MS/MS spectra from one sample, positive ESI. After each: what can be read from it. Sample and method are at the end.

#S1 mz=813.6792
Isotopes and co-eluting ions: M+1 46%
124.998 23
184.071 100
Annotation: SM 42:2;O2, C47H93N2O6P, [M+H]+; sphingomyelin by its class-specific fragments. Retention time: 3.7 min. Energy setting: 63.
Fragment ions: m/z 184.071 C5H15NO4P+; m/z 124.998 C2H6O4P+

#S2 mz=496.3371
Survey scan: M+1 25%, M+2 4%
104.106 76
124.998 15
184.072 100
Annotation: [M+H]+ of LPC 16:0, C24H50NO7P (rule-based lipid annotation). Retention time: 3.4 min. Energy setting: 37.
Fragment ions: m/z 184.072 C5H15NO4P+; m/z 124.998 C2H6O4P+; m/z 104.106 C5H14NO+

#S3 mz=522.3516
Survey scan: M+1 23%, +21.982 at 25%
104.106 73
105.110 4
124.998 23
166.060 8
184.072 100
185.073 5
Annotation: lysophosphatidylcholine; LPC 18:1; C26H52NO7P; [M+H]+. Retention time: 3.6 min. Energy setting: 39.
Fragment ions: m/z 184.072 C5H15NO4P+; m/z 166.060 C5H13NO3P+; m/z 124.998 C2H6O4P+; m/z 104.106 C5H14NO+

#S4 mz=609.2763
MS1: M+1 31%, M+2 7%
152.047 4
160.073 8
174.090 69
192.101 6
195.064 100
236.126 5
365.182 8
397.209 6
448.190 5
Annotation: Formula C33H40N2O9, ion [M+H]+. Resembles Reserpine (c1(OC)cc(C(=O)OC2CC3CN4CCc5c([nH]c6cc(OC)ccc56)C4CC3C(C(=O)OC)C2OC)cc(OC)c1OC) but not peak for peak; possibly an isomer. Retention time: 3.8 min. Energy setting: 46.
Fragment ions: m/z 397.209 C23H29N2O4+; m/z 365.182 C22H25N2O3+; m/z 236.126 C13H18NO3+; m/z 195.064 C10H11O4+; m/z 192.101 C11H14NO2+; m/z 174.090 C11H12NO+; m/z 152.047 C11H6N+

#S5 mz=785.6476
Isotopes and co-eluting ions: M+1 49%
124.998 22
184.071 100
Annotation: Level 3: SM 40:2;O2 | C45H89N2O6P | [M+H]+. Sum composition; the individual chains are not resolved. Retention time: 4.0 min. Energy setting: 60.
Fragment ions: m/z 184.071 C5H15NO4P+

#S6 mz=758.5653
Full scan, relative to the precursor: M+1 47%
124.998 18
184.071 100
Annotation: PC 34:2, C42H80NO8P, [M+H]+; phosphatidylcholine by its class-specific fragments. Retention time: 4.0 min. Energy setting: 58.
Fragment ions: m/z 184.071 C5H15NO4P+; m/z 124.998 C2H6O4P+

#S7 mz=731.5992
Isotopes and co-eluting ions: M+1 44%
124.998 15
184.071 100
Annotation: SM 36:1;O2, C41H83N2O6P, [M+H]+; sphingomyelin by its class-specific fragments. Only the total of carbons and double bonds is known. Retention time: 3.9 min. Energy setting: 56.
Fragment ions: m/z 184.071 C5H15NO4P+; m/z 124.998 C2H6O4P+

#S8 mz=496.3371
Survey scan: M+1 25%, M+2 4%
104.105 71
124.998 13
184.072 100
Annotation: Lipid: LPC 16:0 (C24H50NO7P, [M+H]+). Branching and the place of the chain on the backbone are not determined. Retention time: 3.8 min. Energy setting: 37.
Fragment ions: m/z 184.072 C5H15NO4P+; m/z 124.998 C2H6O4P+; m/z 104.105 C5H14NO+

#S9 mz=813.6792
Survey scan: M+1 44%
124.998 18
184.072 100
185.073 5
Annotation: Level 3: SM 42:2;O2 | C47H93N2O6P | [M+H]+. Retention time: 3.8 min. Energy setting: 63.
Fragment ions: m/z 184.072 C5H15NO4P+; m/z 124.998 C2H6O4P+

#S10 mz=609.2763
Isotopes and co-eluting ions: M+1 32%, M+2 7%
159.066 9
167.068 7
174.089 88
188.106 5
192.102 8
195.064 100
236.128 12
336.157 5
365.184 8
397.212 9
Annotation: [M+H]+ of C33H40N2O9: Reserpine, COC(=O)C1C2CC3c4[nH]c5cc(OC)ccc5c4CCN3CC2CC(OC(=O)c2cc(OC)c(OC)c(OC)c2)C1OC, or an isomer much like it. Retention time: 4.0 min. Energy setting: 46.
Fragment ions: m/z 397.212 C28H29O2+; m/z 236.128 C16H16N2+•; m/z 195.064 C10H11O4+; m/z 188.106 C12H14NO+; m/z 174.089 C11H12NO+; m/z 167.068 C9H11O3+
Possible structures for C33H40N2O9 [M+H]+ (probability): Reserpine, COC(=O)C1C2CC3c4[nH]c5cc(OC)ccc5c4CCN3CC2CC(OC(=O)c2cc(OC)c(OC)c(OC)c2)C1OC, p=0.45; Methoserpidine, COC(=O)C1C2CC3c4[nH]c5ccc(OC)cc5c4CCN3CC2CC(OC(=O)c2cc(OC)c(OC)c(OC)c2)C1OC, p=0.09; something else, p=0.46

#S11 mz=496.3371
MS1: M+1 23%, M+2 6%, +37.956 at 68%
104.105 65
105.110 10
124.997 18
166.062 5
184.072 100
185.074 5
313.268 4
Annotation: Level 3: LPC 16:0 | C24H50NO7P | [M+H]+. Retention time: 4.2 min. Energy setting: 37.
Fragment ions: m/z 184.072 C5H15NO4P+; m/z 166.062 C5H13NO3P+; m/z 104.105 C5H14NO+

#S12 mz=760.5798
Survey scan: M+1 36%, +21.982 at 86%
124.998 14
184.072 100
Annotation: Lipid: PC 34:1 (C42H82NO8P, [M+H]+). Retention time: 3.6 min. Energy setting: 58.
Fragment ions: m/z 184.072 C5H15NO4P+; m/z 124.998 C2H6O4P+

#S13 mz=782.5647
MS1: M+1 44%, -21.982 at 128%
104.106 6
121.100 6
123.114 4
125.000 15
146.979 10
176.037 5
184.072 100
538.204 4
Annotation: Lipid PC 36:4 (C44H80NO8P, [M+H]+); chains and positions are not fixed. Retention time: 3.2 min. Energy setting: 60.
Fragment ions: m/z 184.072 C5H15NO4P+; m/z 121.100 C9H13+; m/z 104.106 C5H14NO+

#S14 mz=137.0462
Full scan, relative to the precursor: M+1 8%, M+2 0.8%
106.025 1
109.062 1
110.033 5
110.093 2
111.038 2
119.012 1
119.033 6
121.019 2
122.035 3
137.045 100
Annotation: Not annotated. Retention time: 3.5 min. Energy setting: 8.5.

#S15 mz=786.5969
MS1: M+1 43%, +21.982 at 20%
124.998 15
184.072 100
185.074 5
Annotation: Level 3: PC 36:2 | C44H84NO8P | [M+H]+. Retention time: 3.2 min. Energy setting: 60.
Fragment ions: m/z 184.072 C5H15NO4P+; m/z 124.998 C2H6O4P+

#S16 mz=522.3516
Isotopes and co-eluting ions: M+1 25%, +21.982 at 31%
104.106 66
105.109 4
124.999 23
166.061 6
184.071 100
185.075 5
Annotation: LPC 18:1, C26H52NO7P, [M+H]+; lysophosphatidylcholine by its class-specific fragments. Double-bond position and branching are not determined. Retention time: 4.0 min. Energy setting: 39.
Fragment ions: m/z 184.071 C5H15NO4P+; m/z 166.061 C5H13NO3P+; m/z 124.999 C2H6O4P+; m/z 104.106 C5H14NO+

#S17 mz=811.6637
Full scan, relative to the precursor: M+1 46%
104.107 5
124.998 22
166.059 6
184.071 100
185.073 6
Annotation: Lipid: SM 42:3;O2 (C47H91N2O6P, [M+H]+). Retention time: 3.9 min. Energy setting: 62.
Fragment ions: m/z 184.071 C5H15NO4P+; m/z 124.998 C2H6O4P+

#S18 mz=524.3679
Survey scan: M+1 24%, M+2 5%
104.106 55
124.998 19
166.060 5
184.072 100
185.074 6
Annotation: LPC 18:0, C26H54NO7P, [M+H]+; lysophosphatidylcholine by its class-specific fragments. Retention time: 3.8 min. Energy setting: 39.
Fragment ions: m/z 184.072 C5H15NO4P+; m/z 124.998 C2H6O4P+; m/z 104.106 C5H14NO+

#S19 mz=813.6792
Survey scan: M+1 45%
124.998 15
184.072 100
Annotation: [M+H]+ of SM 42:2;O2, C47H93N2O6P (rule-based lipid annotation). Retention time: 3.3 min. Energy setting: 63.
Fragment ions: m/z 184.072 C5H15NO4P+

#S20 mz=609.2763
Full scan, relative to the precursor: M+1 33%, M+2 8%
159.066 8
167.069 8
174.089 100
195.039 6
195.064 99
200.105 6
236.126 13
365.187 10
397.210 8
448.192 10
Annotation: [M+H]+ of C33H40N2O9: Reserpine, COC(=O)C1C2CC3c4[nH]c5cc(OC)ccc5c4CCN3CC2CC(OC(=O)c2cc(OC)c(OC)c(OC)c2)C1OC, or an isomer much like it. Retention time: 3.3 min. Energy setting: 46.
Fragment ions: m/z 448.192 C23H30NO8+ loss of C10H11NO; m/z 365.187 C27H25O+; m/z 236.126 C13H18NO3+; m/z 200.105 C13H14NO+; m/z 195.064 C10H11O4+; m/z 195.039 C8H7N2O4+; m/z 174.089 C11H12NO+; m/z 167.069 C9H11O3+
Possible structures for C33H40N2O9 [M+H]+ (probability): Reserpine, COC(=O)C1C2CC3c4[nH]c5cc(OC)ccc5c4CCN3CC2CC(OC(=O)c2cc(OC)c(OC)c(OC)c2)C1OC, p=0.45; Methoserpidine, COC(=O)C1C2CC3c4[nH]c5ccc(OC)cc5c4CCN3CC2CC(OC(=O)c2cc(OC)c(OC)c(OC)c2)C1OC, p=0.09; something else, p=0.46

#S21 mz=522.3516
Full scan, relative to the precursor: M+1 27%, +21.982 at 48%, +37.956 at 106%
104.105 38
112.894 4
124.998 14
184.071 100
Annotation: lysophosphatidylcholine; LPC 18:1; C26H52NO7P; [M+H]+. Double-bond position and branching are not determined. Retention time: 4.2 min. Energy setting: 39.
Fragment ions: m/z 184.071 C5H15NO4P+; m/z 124.998 C2H6O4P+; m/z 104.105 C5H14NO+

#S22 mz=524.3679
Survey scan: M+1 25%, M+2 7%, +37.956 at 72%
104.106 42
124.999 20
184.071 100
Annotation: Fragments are those of a lysophosphatidylcholine. Mass fits LPC 18:0, C26H54NO7P, as [M+H]+. The spectrum gives chain length, not branching or attachment site. Retention time: 4.2 min. Energy setting: 39.
Fragment ions: m/z 184.071 C5H15NO4P+; m/z 124.999 C2H6O4P+; m/z 104.106 C5H14NO+

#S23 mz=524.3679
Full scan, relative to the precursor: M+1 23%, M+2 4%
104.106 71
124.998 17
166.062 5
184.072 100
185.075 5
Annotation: LPC 18:0, C26H54NO7P, [M+H]+; lysophosphatidylcholine by its class-specific fragments. Retention time: 3.6 min. Energy setting: 39.
Fragment ions: m/z 184.072 C5H15NO4P+; m/z 166.062 C5H13NO3P+; m/z 124.998 C2H6O4P+; m/z 104.106 C5H14NO+

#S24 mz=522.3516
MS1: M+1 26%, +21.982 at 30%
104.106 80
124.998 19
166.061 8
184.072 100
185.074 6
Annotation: Level 3: LPC 18:1 | C26H52NO7P | [M+H]+. Retention time: 3.8 min. Energy setting: 39.
Fragment ions: m/z 184.072 C5H15NO4P+; m/z 166.061 C5H13NO3P+; m/z 124.998 C2H6O4P+; m/z 104.106 C5H14NO+

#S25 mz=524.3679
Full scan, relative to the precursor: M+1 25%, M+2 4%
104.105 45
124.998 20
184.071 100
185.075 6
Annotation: Level 3: LPC 18:0 | C26H54NO7P | [M+H]+. Retention time: 4.0 min. Energy setting: 39.
Fragment ions: m/z 184.071 C5H15NO4P+; m/z 124.998 C2H6O4P+; m/z 104.105 C5H14NO+

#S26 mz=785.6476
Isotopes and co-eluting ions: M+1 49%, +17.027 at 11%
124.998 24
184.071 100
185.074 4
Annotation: SM 40:2;O2, C45H89N2O6P, [M+H]+; sphingomyelin by its class-specific fragments. Sum composition; the individual chains are not resolved. Retention time: 3.9 min. Energy setting: 60.
Fragment ions: m/z 184.071 C5H15NO4P+

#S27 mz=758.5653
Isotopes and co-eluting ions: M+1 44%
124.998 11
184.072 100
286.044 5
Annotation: Fragments are those of a phosphatidylcholine. Mass fits PC 34:2, C42H80NO8P, as [M+H]+. Only the total of carbons and double bonds is known. Retention time: 3.6 min. Energy setting: 58.
Fragment ions: m/z 286.044 C11H13NO6P+; m/z 184.072 C5H15NO4P+; m/z 124.998 C2H6O4P+

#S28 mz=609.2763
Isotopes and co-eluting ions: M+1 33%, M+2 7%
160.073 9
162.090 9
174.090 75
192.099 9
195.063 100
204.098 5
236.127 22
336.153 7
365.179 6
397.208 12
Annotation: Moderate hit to Reserpine, COC(=O)C1C2CC3c4[nH]c5cc(OC)ccc5c4CCN3CC2CC(OC(=O)c2cc(OC)c(OC)c(OC)c2)C1OC; C33H40N2O9 as [M+H]+. The formula is firmer than the structure. Retention time: 3.7 min. Energy setting: 46.
Fragment ions: m/z 397.208 C23H29N2O4+; m/z 195.063 C10H11O4+; m/z 192.099 C11H14NO2+; m/z 174.090 C11H12NO+; m/z 162.090 C10H12NO+; m/z 160.073 C10H10NO+

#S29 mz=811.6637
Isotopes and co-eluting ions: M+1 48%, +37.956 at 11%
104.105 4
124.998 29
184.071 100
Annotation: sphingomyelin; SM 42:3;O2; C47H91N2O6P; [M+H]+. Retention time: 4.1 min. Energy setting: 62.
Fragment ions: m/z 184.071 C5H15NO4P+

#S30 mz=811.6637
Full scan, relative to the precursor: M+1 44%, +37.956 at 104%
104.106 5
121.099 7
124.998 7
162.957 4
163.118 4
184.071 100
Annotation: [M+H]+ of SM 42:3;O2, C47H91N2O6P (rule-based lipid annotation). Only the total of carbons and double bonds is known. Retention time: 4.3 min. Energy setting: 62.
Fragment ions: m/z 184.071 C5H15NO4P+; m/z 121.099 C9H13+; m/z 104.106 C5H14NO+

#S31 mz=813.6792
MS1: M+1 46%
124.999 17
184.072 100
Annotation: Level 3: SM 42:2;O2 | C47H93N2O6P | [M+H]+. Retention time: 4.0 min. Energy setting: 63.
Fragment ions: m/z 184.072 C5H15NO4P+; m/z 124.999 C2H6O4P+

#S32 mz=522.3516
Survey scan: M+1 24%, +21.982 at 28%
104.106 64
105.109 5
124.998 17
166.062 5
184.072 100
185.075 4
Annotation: LPC 18:1, C26H52NO7P, [M+H]+; lysophosphatidylcholine by its class-specific fragments. Retention time: 3.5 min. Energy setting: 39.
Fragment ions: m/z 184.072 C5H15NO4P+; m/z 166.062 C5H13NO3P+; m/z 124.998 C2H6O4P+; m/z 104.106 C5H14NO+

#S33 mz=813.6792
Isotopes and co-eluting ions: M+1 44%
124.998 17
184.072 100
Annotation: [M+H]+ of SM 42:2;O2, C47H93N2O6P (rule-based lipid annotation). Retention time: 3.5 min. Energy setting: 63.
Fragment ions: m/z 184.072 C5H15NO4P+; m/z 124.998 C2H6O4P+

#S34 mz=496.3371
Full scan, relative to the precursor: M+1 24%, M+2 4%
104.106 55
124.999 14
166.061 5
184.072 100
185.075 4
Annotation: Fragments are those of a lysophosphatidylcholine. Mass fits LPC 16:0, C24H50NO7P, as [M+H]+. Branching and the place of the chain on the backbone are not determined. Retention time: 4.0 min. Energy setting: 37.
Fragment ions: m/z 184.072 C5H15NO4P+; m/z 166.061 C5H13NO3P+; m/z 124.999 C2H6O4P+; m/z 104.106 C5H14NO+

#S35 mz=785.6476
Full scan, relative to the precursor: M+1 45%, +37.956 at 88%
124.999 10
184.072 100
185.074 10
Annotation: SM 40:2;O2, C45H89N2O6P, [M+H]+; sphingomyelin by its class-specific fragments. Only the total of carbons and double bonds is known. Retention time: 4.2 min. Energy setting: 60.
Fragment ions: m/z 184.072 C5H15NO4P+; m/z 124.999 C2H6O4P+

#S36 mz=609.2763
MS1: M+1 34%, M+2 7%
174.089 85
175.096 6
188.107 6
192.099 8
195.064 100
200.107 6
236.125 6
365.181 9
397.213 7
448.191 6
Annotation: [M+H]+ of C33H40N2O9: Reserpine, COC(=O)C1C2CC3c4[nH]c5cc(OC)ccc5c4CCN3CC2CC(OC(=O)c2cc(OC)c(OC)c(OC)c2)C1OC, or an isomer much like it. Retention time: 3.5 min. Energy setting: 46.
Fragment ions: m/z 448.191 C23H30NO8+ loss of C10H11NO; m/z 236.125 C13H18NO3+; m/z 195.064 C10H11O4+; m/z 192.099 C11H14NO2+; m/z 175.096 C8H15O4+; m/z 174.089 C11H12NO+
Possible structures for C33H40N2O9 [M+H]+ (probability): Reserpine, COC(=O)C1C2CC3c4[nH]c5cc(OC)ccc5c4CCN3CC2CC(OC(=O)c2cc(OC)c(OC)c(OC)c2)C1OC, p=0.45; Methoserpidine, COC(=O)C1C2CC3c4[nH]c5ccc(OC)cc5c4CCN3CC2CC(OC(=O)c2cc(OC)c(OC)c(OC)c2)C1OC, p=0.09; something else, p=0.46

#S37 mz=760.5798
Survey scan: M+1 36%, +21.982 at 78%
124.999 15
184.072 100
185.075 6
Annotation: phosphatidylcholine; PC 34:1; C42H82NO8P; [M+H]+. Retention time: 3.3 min. Energy setting: 58.
Fragment ions: m/z 184.072 C5H15NO4P+; m/z 124.999 C2H6O4P+

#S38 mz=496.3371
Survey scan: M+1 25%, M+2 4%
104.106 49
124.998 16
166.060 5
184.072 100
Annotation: Lipid: LPC 16:0 (C24H50NO7P, [M+H]+). Retention time: 3.6 min. Energy setting: 37.
Fragment ions: m/z 184.072 C5H15NO4P+; m/z 166.060 C5H13NO3P+; m/z 124.998 C2H6O4P+; m/z 104.106 C5H14NO+

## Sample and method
Organism: Homo sapiens
Mass spectrometer: Agilent 6550 QTOF
Material: follicular fluid
Method: HILIC positive mode
Clinical group: unexplained infertility
Run details: fertility status: UI; sample source: Follicular fluid
Data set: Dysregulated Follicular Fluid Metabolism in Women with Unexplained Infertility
